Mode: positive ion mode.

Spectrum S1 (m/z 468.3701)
	104.1073 | 22
	145.1014 | 13 <C11H13+>
	147.1171 | 7 <C11H15+>
	159.1172 | 10 <C12H15+>
	161.1328 | 8 <C12H17+>
	184.0734 | 12 <C9H12O4+•>
	289.2161 | 8
	303.2312 | 7
	397.3109 | 100 <C27H41O2+>
	415.3217 | 91 <C27H43O3+>
Assignment: The ion is C27H50NO5+. Likely class: Steroids and steroid derivatives. (p = 0.93). Retention time: 5.6 min.

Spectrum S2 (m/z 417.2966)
	106.0501 | 51 <C3H8NO3+>
	116.0344 | 16 <C4H6NO3+>
	119.0858 | 47 <C9H11+>
	120.0892 | 27
	145.0611 | 100 <C5H9N2O3+>
	237.2218 | 25 <C16H29O+>
	266.2483 | 16 <C17H32NO+>
	312.2541 | 36 <C18H34NO3+>
	381.2748 | 17 <C21H37N2O4+>
	399.2848 | 31 <C21H39N2O5+>
Assignment: C21H41N2O6+; most likely C21H40N2O6 as [M+H]+. No structure assigned. Likely class: Carboxylic acids and derivatives. (p = 0.97). Retention time: 5.6 min.
Ranked candidates for C21H40N2O6 [M+H]+: CCCCCCCCCCCCCC(O)CC(=O)NCC(=O)NC(CO)C(=O)O (in silico) (0.21); CC(C)CCCCCCCCCCC(O)CC(=O)NCC(=O)NC(CO)C(=O)O (in silico) (0.03); none of these (0.76)

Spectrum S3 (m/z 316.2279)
	155.0858 | 9 <C12H11+>
	159.1172 | 10 <C12H15+>
	173.1327 | 4 <C13H17+>
	197.1327 | 8 <C15H17+>
	211.1486 | 28 <C16H19+>
	253.1956 | 100 <C19H25+>
	281.1906 | 7 <C20H25O+>
	299.2011 | 62 <C20H27O2+>
Assignment: The ion is C20H30NO2+. (p = 1.00). Retention time: 5.6 min.

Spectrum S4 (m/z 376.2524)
	75.0267 | 17 <C3H7S+>
	102.0552 | 5 <C4H8NO2+>
	149.0270 | 15 <C5H9O3S+>
	166.0536 | 80 <C5H12NO3S+>
	266.2477 | 17 <C17H32NO+>
	312.2539 | 100 <C18H34NO3+>
	376.2505 | 4 <C19H38NO4S+ precursor>
Assignment: C19H38NO4S+; most likely C19H37NO4S as [M+H]+. No structure assigned. Likely class: Carboxylic acids and derivatives. (p = 0.99). Retention time: 5.6 min.
Ranked candidates for C19H37NO4S [M+H]+: 4-methylsulfinyl-2-(tetradecanoylamino)butanoic acid, CCCCCCCCCCCCCC(=O)NC(CCS(C)=O)C(=O)O (in silico) (0.14); none of these (0.86)

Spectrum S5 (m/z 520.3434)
	86.0967 | 20 <C5H12N+>
	104.1072 | 75 <C5H14NO+>
	125.0002 | 7
	184.0737 | 100 <C5H15NO4P+>
	502.3337 | 8
	520.3442 | 19 <C26H51NO7P+ precursor>
Assignment: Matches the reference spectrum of LPC 18:2: C26H50NO7P, ion [M+H]+. Compound class: lysophosphatidylcholine. Retention time: 5.6 min.

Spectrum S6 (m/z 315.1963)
	187.1120 | 100 <C13H15O+>
	199.1120 | 7 <C14H15O+>
	213.1276 | 5 <C15H17O+>
	227.1431 | 6 <C16H19O+>
	269.1902 | 12 <C19H25O+>
	315.1960 | 64 <C20H27O3+ precursor>
Assignment: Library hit: 1,4a-dimethyl-9-oxo-7-propan-2-yl-3,4,10,10a-tetrahydro-2H-phenanthrene-1-carboxylic acid; C20H26O3; [M+H]+; c1(C(C)C)ccc2c(c1)C(=O)CC1C(C)(C(=O)O)CCCC21C. A positional isomer or stereoisomer could give the same spectrum. Belongs to Lipids and lipid-like molecules > Prenol lipids. Retention time: 5.8 min.

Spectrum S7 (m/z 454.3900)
	81.0702 | 5 <C6H9+>
	95.0858 | 7 <C7H11+>
	145.1012 | 7 <C11H13+>
	159.1172 | 7 <C12H15+>
	213.1644 | 7 <C16H21+>
	253.1958 | 7
	255.2117 | 9
	282.2796 | 54 <C18H36NO+>
	383.3317 | 100 <C27H43O+>
	401.3423 | 74 <C27H45O2+>
Assignment: The ion is C27H52NO4+. Likely class: Steroids and steroid derivatives. (p = 1.00). Retention time: 5.8 min.

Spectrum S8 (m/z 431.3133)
	90.9769 | 21
	106.0500 | 43 <C3H8NO3+>
	116.0347 | 18 <C4H6NO3+>
	145.0611 | 100 <C5H9N2O3+>
	158.9644 | 15
	280.2639 | 22 <C18H34NO+>
	298.2743 | 32 <C18H36NO2+>
	326.2697 | 35 <C19H36NO3+>
	395.2910 | 17 <C22H39N2O4+>
	413.3020 | 28 <C22H41N2O5+>
Assignment: C22H43N2O6+; most likely C22H42N2O6 as [M+H]+. No structure assigned. Likely class: Carboxylic acids and derivatives. (p = 0.99). Retention time: 5.9 min.
Ranked candidates for C22H42N2O6 [M+H]+: N-3-hydroxy-13-methyl-hexadecanoyl glycyl-serine, CC(C)CCCCCCCCCCCC(O)CC(=O)NCC(=O)NC(CO)C(=O)O (0.30); CCCCCCCCCCCCCCC(O)CC(=O)NCC(=O)NC(CO)C(=O)O (in silico) (0.03); CCCC(C)CCCCCCCCCC(O)CC(=O)NCC(=O)NC(CO)C(=O)O (0.03); none of these (0.64)

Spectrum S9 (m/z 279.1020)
	80.9480 | 6
	167.0858 | 54 <C13H11+>
	177.0701 | 5 <C14H9+>
	178.0778 | 6
	179.0855 | 8 <C14H11+>
	195.0808 | 46 <C14H11O+>
	205.0628 | 6
	223.0757 | 100 <C15H11O2+>
	233.0601 | 23 <C16H9O2+>
	251.0707 | 65 <C16H11O3+>
Assignment: The ion is C18H15O3+. (p = 1.00). Retention time: 6.0 min.

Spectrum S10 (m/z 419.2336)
	357.1593 | 5 <C23H21N2O2+>
	371.1767 | 13 <C24H23N2O2+>
	373.2294 | 15 <C25H29N2O+>
	385.1909 | 9 <C25H25N2O2+>
	386.1996 | 50 <C25H26N2O2+•>
	401.2232 | 100 <C26H29N2O2+>
	404.2103 | 4
	419.2335 | 61 <C26H31N2O3+ precursor>
Assignment: The ion is C26H31N2O3+. (p = 0.95). Retention time: 6.0 min.

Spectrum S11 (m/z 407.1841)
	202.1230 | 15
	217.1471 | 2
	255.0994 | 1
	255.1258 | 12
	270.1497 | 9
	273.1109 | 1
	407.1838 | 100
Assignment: No annotation. Retention time: 6.1 min.

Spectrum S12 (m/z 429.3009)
	95.0857 | 12 <C7H11+>
	149.0965 | 14 <C10H13O+>
	155.0851 | 12 <C12H11+>
	173.0961 | 19 <C12H13O+>
	189.1277 | 15 <C13H17O+>
	293.2114 | 13 <C18H29O3+>
	353.2484 | 28 <C24H33O2+>
	393.2791 | 26 <C27H37O2+>
	411.2899 | 85 <C27H39O3+>
	429.3008 | 100 <C27H41O4+ precursor>
Assignment: The ion is C27H41O4+. Likely class: Steroids and steroid derivatives. (p = 1.00). Retention time: 6.2 min.

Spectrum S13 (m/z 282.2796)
	81.0702 | 26 <C6H9+>
	83.0858 | 43 <C6H11+>
	95.0857 | 25 <C7H11+>
	97.1014 | 41 <C7H13+>
	109.1013 | 19 <C8H13+>
	121.1015 | 24 <C9H13+>
	135.1169 | 25 <C10H15+>
	247.2422 | 36 <C18H31+>
	265.2530 | 31 <C18H33O+>
	282.2796 | 100 <C18H36NO+ precursor>
Assignment: [M+H]+ of FA 18:1 amide, C18H35NO; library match, given at the level the spectrum supports. Compound class: fatty acid amide. Retention time: 6.2 min.

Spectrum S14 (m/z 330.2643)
	76.0396 | 100 <C2H6NO2+>
	81.0704 | 10 <C6H9+>
	83.0859 | 12 <C6H11+>
	95.0859 | 10 <C7H11+>
	97.1018 | 11 <C7H13+>
	121.1015 | 21 <C9H13+>
	135.1168 | 13 <C10H15+>
	219.2113 | 12 <C16H27+>
	237.2215 | 12 <C16H29O+>
	312.2535 | 32 <C18H34NO3+>
Assignment: Neutral formula C18H35NO4 ([M+H]+); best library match 3-hydroxyhexadecanoyl glycine, SMILES CCCCCCCCCCCCCC(O)CC(=O)NCC(=O)O. The spectrum does not place double bonds or branches. Belongs to Organic acids and derivatives > Carboxylic acids and derivatives. Retention time: 6.2 min.

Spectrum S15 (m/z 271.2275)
	81.0701 | 35 <C6H9+>
	83.0857 | 32 <C6H11+>
	85.1014 | 100 <C6H13+>
	95.0858 | 64 <C7H11+>
	97.1014 | 47 <C7H13+>
	109.1015 | 31 <C8H13+>
	113.0963 | 89 <C7H13O+>
	133.1012 | 24 <C10H13+>
	217.1958 | 40 <C16H25+>
	271.2276 | 74 <C16H31O3+ precursor>
Assignment: C16H31O3+; most likely C16H30O3 as [M+H]+. No structure assigned. (p = 0.90). Retention time: 6.2 min.

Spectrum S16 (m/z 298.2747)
	81.0703 | 100 <C6H9+>
	83.0858 | 80 <C6H11+>
	95.0857 | 52 <C7H11+>
	97.1014 | 79 <C7H13+>
	109.1013 | 51 <C8H13+>
	123.1171 | 60 <C9H15+>
	141.1275 | 83 <C9H17O+>
	245.2265 | 58 <C18H29+>
	263.2375 | 70 <C18H31O+>
	298.2749 | 84 <C18H36NO2+ precursor>
Assignment: The ion is C18H36NO2+. Likely class: Fatty Acyls. (p = 1.00). Retention time: 6.5 min.

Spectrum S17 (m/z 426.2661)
	85.0286 | 9 <C4H5O2+>
	124.0370 | 5 <C4H7NNaO2+>
	139.0242 | 2
	152.0324 | 2 <C5H7NNaO3+>
	152.9980 | 2 <C5H6NaO2S+>
	188.0357 | 13 <C5H11NNaO3S+>
	335.2424 | 2 <C21H35OS+>
	362.2671 | 34 <C20H37NNaO3+>
	408.2557 | 2 <C21H39NNaO3S+>
	426.2660 | 100 <C21H41NNaO4S+ precursor>
Assignment: C21H41NNaO4S+; most likely C21H41NO4S as [M+Na]+. No structure assigned. Likely class: Carboxylic acids and derivatives. (p = 0.91). Retention time: 6.5 min.
Ranked candidates for C21H41NO4S [M+Na]+: 2-(hexadecanoylamino)-4-methylsulfinylbutanoic acid, CCCCCCCCCCCCCCCC(=O)NC(CCS(C)=O)C(=O)O (in silico) (0.13); none of these (0.87)

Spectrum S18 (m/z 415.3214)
	81.0700 | 13 <C6H9+>
	95.0859 | 15 <C7H11+>
	107.0857 | 8 <C8H11+>
	109.1016 | 15 <C8H13+>
	119.0858 | 36 <C9H11+>
	120.0888 | 13
	135.1172 | 11 <C10H15+>
	161.1330 | 9 <C12H17+>
	397.3107 | 29 <C27H41O2+>
	415.3213 | 100 <C27H43O3+ precursor>
Assignment: The ion is C27H43O3+. (p = 1.00). Retention time: 6.5 min.

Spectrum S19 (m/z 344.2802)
	76.0397 | 100 <C2H6NO2+>
	81.0702 | 13 <C6H9+>
	83.0859 | 10 <C6H11+>
	95.0858 | 12 <C7H11+>
	97.1015 | 10 <C7H13+>
	121.1014 | 16 <C9H13+>
	135.1171 | 16 <C10H15+>
	233.2269 | 10 <C17H29+>
	251.2378 | 10 <C17H31O+>
	326.2700 | 42 <C19H36NO3+>
Assignment: The ion is C19H38NO4+. Likely class: Carboxylic acids and derivatives. (p = 1.00). Retention time: 6.5 min.

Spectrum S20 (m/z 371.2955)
	95.0856 | 22 <C7H11+>
	121.1015 | 18 <C9H13+>
	135.1169 | 22 <C10H15+>
	147.1168 | 19 <C11H15+>
	149.1326 | 21 <C11H17+>
	161.1328 | 23 <C12H17+>
	215.1802 | 28 <C16H23+>
	321.2585 | 19 <C24H33+>
	339.2678 | 20 <C24H35O+>
	371.2953 | 100 <C25H39O2+ precursor>
Assignment: The ion is C25H39O2+. Likely class: Steroids and steroid derivatives. (p = 1.00). Retention time: 6.7 min.

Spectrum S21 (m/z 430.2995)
	75.0268 | 20 <C3H7S+>
	95.0856 | 6 <C7H11+>
	149.0269 | 18 <C5H9O3S+>
	149.0964 | 36 <C10H13O+>
	150.0998 | 18
	166.0536 | 91 <C5H12NO3S+>
	320.2959 | 12 <C21H38NO+>
	345.2382 | 14
	366.3012 | 100 <C22H40NO3+>
	430.2979 | 16 <C23H44NO4S+ precursor>
Assignment: C23H44NO4S+; most likely C23H43NO4S as [M+H]+. No structure assigned. Likely class: Carboxylic acids and derivatives. (p = 0.92). Retention time: 6.8 min.

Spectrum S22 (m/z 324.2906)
	81.0702 | 68 <C6H9+>
	83.0858 | 64 <C6H11+>
	85.1013 | 51 <C6H13+>
	95.0857 | 66 <C7H11+>
	97.1014 | 60 <C7H13+>
	121.1014 | 62 <C9H13+>
	135.1172 | 65 <C10H15+>
	149.1328 | 58 <C11H17+>
	247.2426 | 100 <C18H31+>
	265.2531 | 98 <C18H33O+>
Assignment: The ion is C20H38NO2+. (p = 0.98). Retention time: 6.8 min.

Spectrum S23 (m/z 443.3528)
	81.0702 | 13 <C6H9+>
	95.0857 | 11 <C7H11+>
	109.1013 | 8 <C8H13+>
	149.0961 | 9 <C10H13O+>
	163.1121 | 10 <C11H15O+>
	165.0913 | 100 <C10H13O2+>
	177.0910 | 8 <C11H13O2+>
	191.1071 | 7 <C12H15O2+>
	205.1225 | 11 <C13H17O2+>
	443.3529 | 10 <C29H47O3+ precursor>
Assignment: The ion is C29H47O3+. Likely class: Prenol lipids. (p = 1.00). Retention time: 7.0 min.

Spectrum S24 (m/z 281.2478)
	79.0546 | 22 <C6H7+>
	81.0702 | 100 <C6H9+>
	83.0858 | 41 <C6H11+>
	95.0857 | 61 <C7H11+>
	97.1014 | 43 <C7H13+>
	107.0857 | 32 <C8H11+>
	109.1014 | 39 <C8H13+>
	123.1170 | 39 <C9H15+>
	133.1014 | 24 <C10H13+>
	141.1275 | 49 <C9H17O+>
Assignment: The ion is C18H33O2+. (p = 1.00). Retention time: 7.0 min.

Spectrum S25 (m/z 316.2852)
	81.0701 | 33 <C6H9+>
	83.0858 | 29 <C6H11+>
	95.0856 | 20 <C7H11+>
	97.1013 | 31 <C7H13+>
	123.1170 | 21 <C9H15+>
	141.1275 | 37 <C9H17O+>
	245.2266 | 31 <C18H29+>
	263.2375 | 35 <C18H31O+>
	281.2478 | 20 <C18H33O2+>
	299.2585 | 100 <C18H35O3+>
Assignment: The ion is C18H38NO3+. Likely class: Fatty Acyls. (p = 1.00). Retention time: 7.0 min.

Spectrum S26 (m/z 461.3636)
	81.0702 | 12 <C6H9+>
	95.0857 | 9 <C7H11+>
	109.1014 | 8 <C8H13+>
	123.1169 | 6 <C9H15+>
	149.0964 | 8 <C10H13O+>
	163.1120 | 7 <C11H15O+>
	165.0913 | 100 <C10H13O2+>
	177.0913 | 7 <C11H13O2+>
	205.1227 | 11 <C13H17O2+>
	443.3533 | 9 <C29H47O3+>
Assignment: The ion is C29H49O4+. Likely class: Prenol lipids. (p = 1.00). Retention time: 7.1 min.

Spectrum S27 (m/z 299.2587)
	81.0702 | 100 <C6H9+>
	83.0858 | 63 <C6H11+>
	95.0857 | 52 <C7H11+>
	97.1013 | 68 <C7H13+>
	109.1014 | 34 <C8H13+>
	111.1169 | 34 <C8H15+>
	123.1170 | 46 <C9H15+>
	141.1276 | 76 <C9H17O+>
	245.2269 | 49 <C18H29+>
	299.2604 | 40 <C18H35O3+ precursor>
Assignment: The ion is C18H35O3+. (p = 1.00). Retention time: 7.1 min.

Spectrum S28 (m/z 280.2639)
	81.0701 | 81 <C6H9+>
	83.0857 | 43 <C6H11+>
	95.0857 | 100 <C7H11+>
	97.1012 | 38 <C7H13+>
	109.1014 | 66 <C8H13+>
	121.1012 | 30 <C9H13+>
	123.1171 | 34 <C9H15+>
	245.2269 | 90 <C18H29+>
	263.2375 | 92 <C18H31O+>
	280.2634 | 64 <C18H34NO+ precursor>
Assignment: The ion is C18H34NO+. Likely class: Fatty Acyls. (p = 0.99). Retention time: 7.2 min.

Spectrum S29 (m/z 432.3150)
	75.0267 | 22 <C3H7S+>
	102.0553 | 6 <C4H8NO2+>
	119.0857 | 14 <C9H11+>
	135.0808 | 5 <C9H11O+>
	149.0271 | 17 <C5H9O3S+>
	165.0916 | 5 <C10H13O2+>
	166.0535 | 82 <C5H12NO3S+>
	322.3110 | 15 <C21H40NO+>
	368.3165 | 100 <C22H42NO3+>
	414.3061 | 5 <C23H44NO3S+>
Assignment: C23H46NO4S+; most likely C23H45NO4S as [M+H]+. No structure assigned. Likely class: Carboxylic acids and derivatives. (p = 0.98). Retention time: 7.2 min.
Ranked candidates for C23H45NO4S [M+H]+: 4-methylsulfinyl-2-(octadecanoylamino)butanoic acid, CCCCCCCCCCCCCCCCCC(=O)NC(CCS(C)=O)C(=O)O (in silico) (0.13); none of these (0.87)

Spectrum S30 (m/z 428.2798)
	120.0809 | 18 <C8H10N+>
	165.0912 | 24 <C10H13O2+>
	166.0865 | 9 <C9H12NO2+>
	174.0681 | 19 <C11H10O2+•>
	204.1022 | 9 <C12H14NO2+>
	216.1027 | 19 <C13H14NO2+>
	326.2127 | 12 <C21H28NO2+>
	410.2700 | 27 <C26H36NO3+>
	413.2565 | 47 <C25H35NO4+•>
	428.2806 | 100 <C26H38NO4+ precursor>
Assignment: The ion is C26H38NO4+. (p = 0.95). Retention time: 7.4 min.

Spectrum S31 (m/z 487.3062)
	81.0702 | 9 <C6H9+>
	95.0857 | 12 <C7H11+>
	107.0857 | 6 <C8H11+>
	109.1014 | 8 <C8H13+>
	123.1170 | 6 <C9H15+>
	135.1170 | 5 <C10H15+>
	151.0756 | 6 <C9H11O2+>
	197.0811 | 100 <C10H13O4+>
	231.1020 | 7 <C14H15O3+>
	237.1124 | 10 <C13H17O4+>
Assignment: The ion is C29H43O6+. Likely class: Prenol lipids. (p = 1.00). Retention time: 7.4 min.

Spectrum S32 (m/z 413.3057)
	95.0857 | 9 <C7H11+>
	135.1170 | 13 <C10H15+>
	149.0963 | 15 <C10H13O+>
	161.0963 | 8 <C11H13O+>
	175.1120 | 8 <C12H15O+>
	189.1276 | 11 <C13H17O+>
	277.2167 | 28 <C18H29O2+>
	367.3001 | 13
	395.2950 | 13 <C27H39O2+>
	413.3054 | 100 <C27H41O3+ precursor>
Assignment: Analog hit: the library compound | CC(CCC(=O)O)C1CCC2C3=CC=C4CC(=O)CCC4(C)C3CCC21C | [M+H]+ | delta +42.0470 | +C3H6. Likely C27H40O3, observed as [M+H]+. Treat the relationship as a lead only. Retention time: 7.4 min.

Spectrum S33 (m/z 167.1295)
	85.0762 | 5 <C4H9N2+>
	109.0762 | 14 <C6H9N2+>
	111.0918 | 6 <C6H11N2+>
	124.0872 | 10 <C6H10N3+>
	125.0824 | 100 <C5H9N4+>
	126.1027 | 7 <C6H12N3+>
	150.1028 | 17 <C8H12N3+>
	167.1294 | 24 <C8H15N4+ precursor>
Assignment: C8H15N4+; most likely C8H14N4 as [M+H]+. No structure assigned. (p = 0.89). Retention time: 7.5 min.

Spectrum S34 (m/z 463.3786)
	81.0701 | 5 <C6H9+>
	83.0858 | 8 <C6H11+>
	97.1014 | 6 <C7H13+>
	149.0964 | 7 <C10H13O+>
	163.1122 | 6 <C11H15O+>
	165.0913 | 100 <C10H13O2+>
	191.1069 | 7 <C12H15O2+>
	203.1068 | 6 <C13H15O2+>
	205.1226 | 15 <C13H17O2+>
	427.3571 | 23 <C29H47O2+>
Assignment: C29H51O4+; most likely C29H50O4 as [M+H]+. No structure assigned. Likely class: Prenol lipids. (p = 0.97). Retention time: 7.6 min.
Ranked candidates for C29H50O4 [M+H]+: Cc1c(C)c2c(c(C)c1O)CCC(C)(CCCC(C)CCCC(C)(O)CCCC(C)(C)O)O2 (0.24); Cc1c(C)c2c(c(C)c1O)CCC(C)(CCCC(C)CC(O)CC(C)CCCC(C)(C)O)O2 (0.09); none of these (0.67)

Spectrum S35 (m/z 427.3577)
	81.0702 | 6 <C6H9+>
	83.0858 | 8 <C6H11+>
	109.1013 | 5 <C8H13+>
	149.0964 | 6 <C10H13O+>
	163.1123 | 7 <C11H15O+>
	165.0913 | 100 <C10H13O2+>
	177.0909 | 7 <C11H13O2+>
	191.1066 | 7 <C12H15O2+>
	205.1227 | 12 <C13H17O2+>
	427.3557 | 14 <C29H47O2+ precursor>
Assignment: The ion is C29H47O2+. Likely class: Prenol lipids. (p = 1.00). Retention time: 7.6 min.

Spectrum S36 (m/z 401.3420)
	81.0701 | 11 <C6H9+>
	95.0856 | 11 <C7H11+>
	97.0650 | 90 <C6H9O+>
	109.0650 | 84 <C7H9O+>
	109.1014 | 12 <C8H13+>
	123.0805 | 10 <C8H11O+>
	299.2376 | 20 <C21H31O+>
	365.3211 | 10 <C27H41+>
	383.3308 | 36 <C27H43O+>
	401.3428 | 100 <C27H45O2+ precursor>
Assignment: The ion is C27H45O2+. Likely class: Steroids and steroid derivatives. (p = 1.00). Retention time: 7.7 min.

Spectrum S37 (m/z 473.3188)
	249.0681 | 23 <C13H14O3P+>
	305.1305 | 46 <C17H22O3P+>
	361.1934 | 100 <C21H30O3P+>
	417.2561 | 35 <C25H38O3P+>
	473.3207 | 9 <C29H46O3P+ precursor>
Assignment: C29H46O3P+; most likely C29H45O3P as [M+H]+. No structure assigned. Likely class: Benzene and substituted derivatives. (p = 0.92). Retention time: 7.9 min.
Ranked candidates for C29H45O3P [M+H]+: CC(C)(C)c1ccc(OP(C)(=O)Oc2ccc(C(C)(C)C)cc2C(C)(C)C)c(C(C)(C)C)c1 (0.25); bis(2,4-ditert-butylphenyl) methyl phosphite, COP(Oc1ccc(C(C)(C)C)cc1C(C)(C)C)Oc1ccc(C(C)(C)C)cc1C(C)(C)C (0.14); Cc1cc(C(C)(C)C)c(OP(O)Oc2ccc(C(C)(C)C)cc2C(C)(C)C)c(C(C)(C)C)c1 (0.11); none of these (0.50)

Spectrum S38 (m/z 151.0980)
	81.0450 | 9 <C4H5N2+>
	83.0606 | 9 <C4H7N2+>
	84.0558 | 4 <C3H6N3+>
	93.0449 | 5 <C5H5N2+>
	109.0763 | 10 <C6H9N2+>
	110.0715 | 56 <C5H8N3+>
	111.0792 | 67
	124.0871 | 20 <C6H10N3+>
	134.0714 | 21 <C7H8N3+>
	151.0979 | 100 <C7H11N4+ precursor>
Assignment: The ion is C7H11N4+. (p = 0.99). Retention time: 8.1 min.

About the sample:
Sample origin: Mus musculus
Mass spectrometer: Q Exactive
Study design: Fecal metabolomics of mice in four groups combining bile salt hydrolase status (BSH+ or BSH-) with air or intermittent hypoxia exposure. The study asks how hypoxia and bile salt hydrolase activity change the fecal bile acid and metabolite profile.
This injection: material: feces
Project: IHCair BSH mouse fecal QE
MassIVE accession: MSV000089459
